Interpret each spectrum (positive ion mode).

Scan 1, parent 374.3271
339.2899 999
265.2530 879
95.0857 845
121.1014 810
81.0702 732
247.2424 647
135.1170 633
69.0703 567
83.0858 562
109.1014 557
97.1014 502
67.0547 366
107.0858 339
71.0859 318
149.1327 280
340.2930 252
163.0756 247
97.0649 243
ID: Main product ions: 339.2899 C21H39O3+, 265.2530 C18H33O+, 95.0857 C7H11+. Level 3: C21H40O4 | [M+NH4]+ | MG 18:1 or isomer. Belongs to monoacylglycerol. It comes off at 389 s.

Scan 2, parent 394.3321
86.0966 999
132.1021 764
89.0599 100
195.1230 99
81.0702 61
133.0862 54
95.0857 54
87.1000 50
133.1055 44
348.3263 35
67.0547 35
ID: Diagnostic: 86.0966 leucine/isoleucine immonium. C24H43NO3, seen as [M+H]+: FA 18:2 amide of leucine. Double-bond position and branching are not determined. It comes off at 390 s.

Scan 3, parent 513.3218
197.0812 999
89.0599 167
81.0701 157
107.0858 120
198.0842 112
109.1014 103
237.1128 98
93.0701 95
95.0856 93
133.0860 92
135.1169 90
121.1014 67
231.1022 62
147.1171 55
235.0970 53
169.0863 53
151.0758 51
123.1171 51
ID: Fragments: 197.0812 C10H13O4+, 107.0858 C8H11+, 81.0701 C6H9+. Ion formula probably C31H45O6+. Estimated probability 0.78. It comes off at 396 s.

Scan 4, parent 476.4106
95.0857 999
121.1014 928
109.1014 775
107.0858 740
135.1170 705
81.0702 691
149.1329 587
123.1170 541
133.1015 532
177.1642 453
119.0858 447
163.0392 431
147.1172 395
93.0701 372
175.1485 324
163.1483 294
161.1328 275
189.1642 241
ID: Peaks explained: 109.1014 C8H13+, 107.0858 C8H11+, 95.0857 C7H11+. Likely formula C30H50O3 ([M+NH4]+, ion C30H54NO3+). Likely class: Prenol lipids. Estimated probability 0.93. It comes off at 396 s.

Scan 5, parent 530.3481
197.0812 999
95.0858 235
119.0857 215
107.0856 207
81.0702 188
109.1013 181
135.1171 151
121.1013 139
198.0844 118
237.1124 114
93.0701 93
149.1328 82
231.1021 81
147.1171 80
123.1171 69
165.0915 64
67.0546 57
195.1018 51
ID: Assigned ions: 197.0812 C10H13O4+, 119.0857 C9H11+, 109.1013 C8H13+, 107.0856 C8H11+, 95.0858 C7H11+, 81.0702 C6H9+. Ion formula probably C31H48NO6+. Estimated probability 0.70. It comes off at 396 s.

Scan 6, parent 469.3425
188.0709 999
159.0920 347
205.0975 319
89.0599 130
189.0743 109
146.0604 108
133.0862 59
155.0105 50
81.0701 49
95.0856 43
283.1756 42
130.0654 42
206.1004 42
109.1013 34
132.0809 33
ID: Likely formula C29H44N2O3 ([M+H]+, ion C29H45N2O3+). Estimated probability 0.95. It comes off at 399 s.

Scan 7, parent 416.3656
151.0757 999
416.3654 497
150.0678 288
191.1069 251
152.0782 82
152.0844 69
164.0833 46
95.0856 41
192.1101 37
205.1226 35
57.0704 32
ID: Unassigned. It comes off at 402 s.

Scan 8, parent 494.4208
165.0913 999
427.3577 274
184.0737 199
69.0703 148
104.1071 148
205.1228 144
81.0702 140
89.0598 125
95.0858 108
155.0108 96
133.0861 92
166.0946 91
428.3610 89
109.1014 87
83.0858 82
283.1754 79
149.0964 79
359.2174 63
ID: Fragments: 427.3577 C29H47O2+, 205.1228 C13H17O2+, 165.0913 C10H13O2+, 95.0858 C7H11+, 81.0702 C6H9+, 69.0703 C5H9+. Likely formula C30H52O4 ([M+NH4]+, ion C30H56NO4+). Likely class: Prenol lipids. Estimated probability 0.92. It comes off at 402 s.

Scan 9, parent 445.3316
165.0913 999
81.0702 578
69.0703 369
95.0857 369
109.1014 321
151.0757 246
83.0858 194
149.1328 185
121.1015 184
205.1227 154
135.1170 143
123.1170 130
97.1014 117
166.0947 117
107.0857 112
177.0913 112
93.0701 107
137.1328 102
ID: Fragments: 165.0913 C10H13O2+, 81.0702 C6H9+, 69.0703 C5H9+. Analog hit: Ergosterol peroxide | CC(C)C(C)C=CC(C)C1CCC2C1(C)CCC1C23C=CC2(CC(O)CCC12C)OO3 | [M+H]+ | delta +15.9949 | +O. (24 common, 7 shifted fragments) Ion C28H45O4+, neutral C28H44O4. The link is tentative. It comes off at 404 s.

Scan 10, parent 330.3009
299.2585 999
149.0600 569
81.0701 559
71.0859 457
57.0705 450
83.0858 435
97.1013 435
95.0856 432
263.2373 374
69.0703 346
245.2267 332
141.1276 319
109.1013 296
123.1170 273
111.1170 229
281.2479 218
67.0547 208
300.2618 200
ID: Fragment formulas: 299.2585 C18H35O3+, 81.0701 C6H9+, 71.0859 C5H11+, 57.0705 C4H9+. Composition C19H40NO3+; not identified further. Estimated probability 1.00. It comes off at 406 s.

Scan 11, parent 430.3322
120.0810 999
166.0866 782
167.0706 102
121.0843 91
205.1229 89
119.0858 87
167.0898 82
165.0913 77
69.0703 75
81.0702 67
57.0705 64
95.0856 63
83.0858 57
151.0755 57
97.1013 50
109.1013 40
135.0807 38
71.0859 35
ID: Assigned ions: 167.0706 C9H11O3+, 166.0866 C9H12NO2+, 120.0810 C8H10N+. Likely formula C27H43NO3 ([M+H]+, ion C27H44NO3+). Likely class: Carboxylic acids and derivatives. Estimated probability 0.94. It comes off at 410 s.

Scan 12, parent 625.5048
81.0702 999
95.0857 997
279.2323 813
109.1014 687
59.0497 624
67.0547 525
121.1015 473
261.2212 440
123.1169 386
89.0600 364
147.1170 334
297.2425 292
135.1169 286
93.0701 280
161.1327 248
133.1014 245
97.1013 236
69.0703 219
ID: Ion formula probably C37H69O7+. Another ion of the same compound would help confirm this. Estimated probability 0.78. It comes off at 411 s.

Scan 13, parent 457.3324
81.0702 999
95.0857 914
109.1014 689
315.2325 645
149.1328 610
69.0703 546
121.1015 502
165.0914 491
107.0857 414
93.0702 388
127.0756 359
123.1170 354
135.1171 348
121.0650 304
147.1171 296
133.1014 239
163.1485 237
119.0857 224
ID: Fragment formulas: 315.2325 C21H31O2+, 149.1328 C11H17+, 109.1014 C8H13+, 95.0857 C7H11+, 81.0702 C6H9+, 69.0703 C5H9+. Composition C29H45O4+; not identified further. Estimated probability 0.99. It comes off at 411 s.

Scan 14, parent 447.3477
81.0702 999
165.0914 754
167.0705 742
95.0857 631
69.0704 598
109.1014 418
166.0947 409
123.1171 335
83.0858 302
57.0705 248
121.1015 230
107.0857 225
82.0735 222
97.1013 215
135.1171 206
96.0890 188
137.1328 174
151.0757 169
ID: Main product ions: 167.0705 C9H11O3+, 165.0914 C10H13O2+, 109.1014 C8H13+, 95.0857 C7H11+, 81.0702 C6H9+, 69.0704 C5H9+. Composition C28H47O4+; not identified further. Estimated probability 0.94. It comes off at 414 s.

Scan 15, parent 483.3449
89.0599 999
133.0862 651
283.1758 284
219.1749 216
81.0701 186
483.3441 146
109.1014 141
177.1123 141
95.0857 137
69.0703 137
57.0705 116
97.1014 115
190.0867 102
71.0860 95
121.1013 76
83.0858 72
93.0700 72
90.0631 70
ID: Composition C29H48NaO4+; not identified further. Another ion of the same compound would help confirm this. Estimated probability 0.94. It comes off at 416 s.

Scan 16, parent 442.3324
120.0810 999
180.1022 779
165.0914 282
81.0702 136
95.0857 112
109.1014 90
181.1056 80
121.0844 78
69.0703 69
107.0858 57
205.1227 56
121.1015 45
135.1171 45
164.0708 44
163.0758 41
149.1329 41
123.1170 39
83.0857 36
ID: Peaks explained: 180.1022 C10H14NO2+, 120.0810 C8H10N+, 109.1014 C8H13+, 95.0857 C7H11+, 81.0702 C6H9+, 69.0703 C5H9+. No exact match. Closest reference: FA 18:2 amide of phenylalanine ([M+H]+ 428.3159), shifted by +14.0157 (+CH2). (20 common, 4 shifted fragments) Likely C28H43NO3, observed as [M+H]+. The scaffold is a hypothesis. It comes off at 417 s.

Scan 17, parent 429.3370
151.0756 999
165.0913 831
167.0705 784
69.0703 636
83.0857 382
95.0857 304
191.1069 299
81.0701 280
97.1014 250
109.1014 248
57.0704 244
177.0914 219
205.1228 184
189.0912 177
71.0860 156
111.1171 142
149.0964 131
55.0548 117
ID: Assigned ions: 167.0705 C9H11O3+, 165.0913 C10H13O2+, 151.0756 C9H11O2+, 95.0857 C7H11+, 83.0857 C6H11+, 69.0703 C5H9+. Composition C28H45O3+; not identified further. Estimated probability 0.99. It comes off at 420 s.

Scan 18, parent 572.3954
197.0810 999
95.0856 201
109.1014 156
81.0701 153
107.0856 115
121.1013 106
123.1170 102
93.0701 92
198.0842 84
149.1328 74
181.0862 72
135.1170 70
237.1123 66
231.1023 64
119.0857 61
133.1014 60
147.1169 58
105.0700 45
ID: Fragment formulas: 197.0810 C10H13O4+, 109.1014 C8H13+, 95.0856 C7H11+. Ion formula probably C34H54NO6+. Estimated probability 0.85. It comes off at 423 s.

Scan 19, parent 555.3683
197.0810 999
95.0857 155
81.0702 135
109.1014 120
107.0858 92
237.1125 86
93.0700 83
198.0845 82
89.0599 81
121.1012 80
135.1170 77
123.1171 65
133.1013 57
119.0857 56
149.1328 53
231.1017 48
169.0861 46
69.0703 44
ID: Fragment formulas: 197.0810 C10H13O4+, 95.0857 C7H11+, 81.0702 C6H9+. Composition C34H51O6+; not identified further. Estimated probability 0.94. It comes off at 423 s.

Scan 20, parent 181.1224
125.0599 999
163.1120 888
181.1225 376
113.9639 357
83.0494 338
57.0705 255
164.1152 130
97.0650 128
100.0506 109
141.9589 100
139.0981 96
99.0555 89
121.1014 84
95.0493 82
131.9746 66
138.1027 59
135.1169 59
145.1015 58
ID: Fragments: 163.1120 C11H15O+, 125.0599 C7H9O2+, 83.0494 C5H7O+, 57.0705 C4H9+. Likely formula C11H16O2 ([M+H]+, ion C11H17O2+). Estimated probability 0.92. It comes off at 425 s.
Structure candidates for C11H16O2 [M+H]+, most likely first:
  Dihydroactinidiolide, CC1(C)CCCC2(C)OC(=O)C=C12: 11%
  2,2-dimethyl-5,6,7,8-tetrahydro-3H-chromen-4-one, CC1(C)CC(=O)C2=C(CCCC2)O1: 7%
  5,5-dimethyl-4-prop-2-enylcyclohexane-1,3-dione, C=CCC1C(=O)CC(=O)CC1(C)C: 5%
  2,2-dimethyl-4,5,6,7-tetrahydro-3H-chromen-8-one, CC1(C)CCC2=C(O1)C(=O)CCC2: 3%
  4-acetyl-3,5,5-trimethylcyclohex-2-en-1-one, CC(=O)C1C(C)=CC(=O)CC1(C)C: 3%
  not listed: 71%

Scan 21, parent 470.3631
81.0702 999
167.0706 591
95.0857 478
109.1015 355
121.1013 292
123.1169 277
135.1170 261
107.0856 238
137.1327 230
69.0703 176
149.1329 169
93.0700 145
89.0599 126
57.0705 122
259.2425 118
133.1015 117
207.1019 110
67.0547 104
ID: Main product ions: 167.0706 C9H11O3+, 135.1170 C10H15+, 123.1169 C9H15+, 109.1015 C8H13+, 95.0857 C7H11+, 81.0702 C6H9+. Composition C30H48NO3+; not identified further. Likely class: Prenol lipids. Estimated probability 1.00. It comes off at 429 s.

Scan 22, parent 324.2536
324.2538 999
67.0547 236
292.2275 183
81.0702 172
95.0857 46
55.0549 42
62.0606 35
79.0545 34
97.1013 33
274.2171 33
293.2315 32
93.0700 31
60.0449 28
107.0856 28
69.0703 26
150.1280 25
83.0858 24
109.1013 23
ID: Composition C19H34NO3+; not identified further. Estimated probability 0.99. It comes off at 433 s.

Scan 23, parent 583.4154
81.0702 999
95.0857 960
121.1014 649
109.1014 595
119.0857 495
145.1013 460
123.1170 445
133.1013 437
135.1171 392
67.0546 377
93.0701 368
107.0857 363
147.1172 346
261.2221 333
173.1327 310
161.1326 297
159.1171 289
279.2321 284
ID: Fragment formulas: 145.1013 C11H13+, 123.1170 C9H15+, 119.0857 C9H11+, 109.1014 C8H13+, 95.0857 C7H11+, 81.0702 C6H9+. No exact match. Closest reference: Astaxanthin, CC(C=CC=C(C)C=CC1C(C)C(=O)C(=O)CC1(C)C)=CC=CC=C(C)C=CC=C(C)C=CC1C(C)C(=O)C(=O)CC1(C)C ([M+H]+ 597.3938), shifted by -13.9793 (+H2 -O). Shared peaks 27, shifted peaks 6. So [M+H]+ of C40H54O3. Treat the relationship as a lead only. It comes off at 437 s.

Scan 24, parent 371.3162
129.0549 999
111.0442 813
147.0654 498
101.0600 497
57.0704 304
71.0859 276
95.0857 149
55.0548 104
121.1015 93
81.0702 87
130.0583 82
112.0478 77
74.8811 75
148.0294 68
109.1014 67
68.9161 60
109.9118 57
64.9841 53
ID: Fragment formulas: 129.0549 C6H9O3+, 111.0442 C6H7O2+. [M+H]+ of C22H42O4. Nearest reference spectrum Di(2-ethylhexyl) adipate, CCCCC(CC)COC(=O)CCCCC(=O)OCC(CC)CCCC; the fit is partial, so an isomer is as likely. (Fatty Acyls). It comes off at 437 s.

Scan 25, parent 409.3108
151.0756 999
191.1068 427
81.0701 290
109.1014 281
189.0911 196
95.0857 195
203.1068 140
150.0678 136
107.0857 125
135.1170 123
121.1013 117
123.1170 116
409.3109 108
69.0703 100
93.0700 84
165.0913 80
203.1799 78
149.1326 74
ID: Fragments: 191.1068 C12H15O2+, 151.0756 C9H11O2+. Composition C28H41O2+; not identified further. Likely class: Prenol lipids. Estimated probability 0.97. It comes off at 438 s.

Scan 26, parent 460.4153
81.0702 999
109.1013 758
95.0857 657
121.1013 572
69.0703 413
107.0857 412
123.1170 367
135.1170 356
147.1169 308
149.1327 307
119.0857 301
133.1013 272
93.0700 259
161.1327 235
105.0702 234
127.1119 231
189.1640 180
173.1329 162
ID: Assigned ions: 123.1170 C9H15+, 109.1013 C8H13+, 107.0857 C8H11+, 95.0857 C7H11+, 81.0702 C6H9+, 69.0703 C5H9+. Likely formula C30H50O2 ([M+NH4]+, ion C30H54NO2+). Likely class: Prenol lipids. Estimated probability 0.95. It comes off at 438 s.
Structure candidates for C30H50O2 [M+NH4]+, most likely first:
  diepoxysqualene, CC(=CCCC=C(C)CCC=C(C)CCC1OC1(C)C)CCC=C(C)CCC1OC1(C)C: 20%
  CC(=CCCC=C(C)CCC1OC1(C)C)CCC=C(C)CCC=C(C)CCC1OC1(C)C: 3%
  not listed: 77%

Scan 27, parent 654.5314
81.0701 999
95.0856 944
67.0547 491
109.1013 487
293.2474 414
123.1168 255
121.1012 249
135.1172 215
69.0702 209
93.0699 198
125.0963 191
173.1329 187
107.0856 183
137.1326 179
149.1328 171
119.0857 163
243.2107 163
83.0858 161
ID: Assigned ions: 293.2474 C19H33O2+, 123.1168 C9H15+, 109.1013 C8H13+, 95.0856 C7H11+, 81.0701 C6H9+, 67.0547 C5H7+. Ion formula probably C38H72NO7+. Estimated probability 0.77. It comes off at 440 s.

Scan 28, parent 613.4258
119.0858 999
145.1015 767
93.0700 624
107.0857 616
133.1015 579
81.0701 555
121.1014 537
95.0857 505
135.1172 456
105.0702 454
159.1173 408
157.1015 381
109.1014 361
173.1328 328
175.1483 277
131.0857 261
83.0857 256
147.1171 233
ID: Peaks explained: 145.1015 C11H13+, 119.0858 C9H11+. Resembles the [M+H]+ spectrum of Astaxanthin (CC(C=CC=C(C)C=CC1C(C)C(=O)C(=O)CC1(C)C)=CC=CC=C(C)C=CC=C(C)C=CC1C(C)C(=O)C(=O)CC1(C)C, m/z 597.3938); the precursor differs by +CH4. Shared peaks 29, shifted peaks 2. So [M+H]+ of C41H56O4. The scaffold is a hypothesis. It comes off at 443 s.

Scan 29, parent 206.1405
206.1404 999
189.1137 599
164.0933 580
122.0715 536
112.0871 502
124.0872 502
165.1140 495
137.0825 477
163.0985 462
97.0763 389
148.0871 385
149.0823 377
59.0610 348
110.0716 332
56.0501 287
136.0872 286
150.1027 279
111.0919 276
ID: Composition C10H16N5+; not identified further. Estimated probability 0.97. It comes off at 444 s.

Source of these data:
Species: Mus musculus
Instrument: Q Exactive
Study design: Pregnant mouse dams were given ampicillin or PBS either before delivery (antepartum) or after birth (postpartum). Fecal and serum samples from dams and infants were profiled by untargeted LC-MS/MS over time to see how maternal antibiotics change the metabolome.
Material: feces
Method: C18 positive mode DDA Q Exactive
Data set: Maternal Infant Mouse Antibiotics
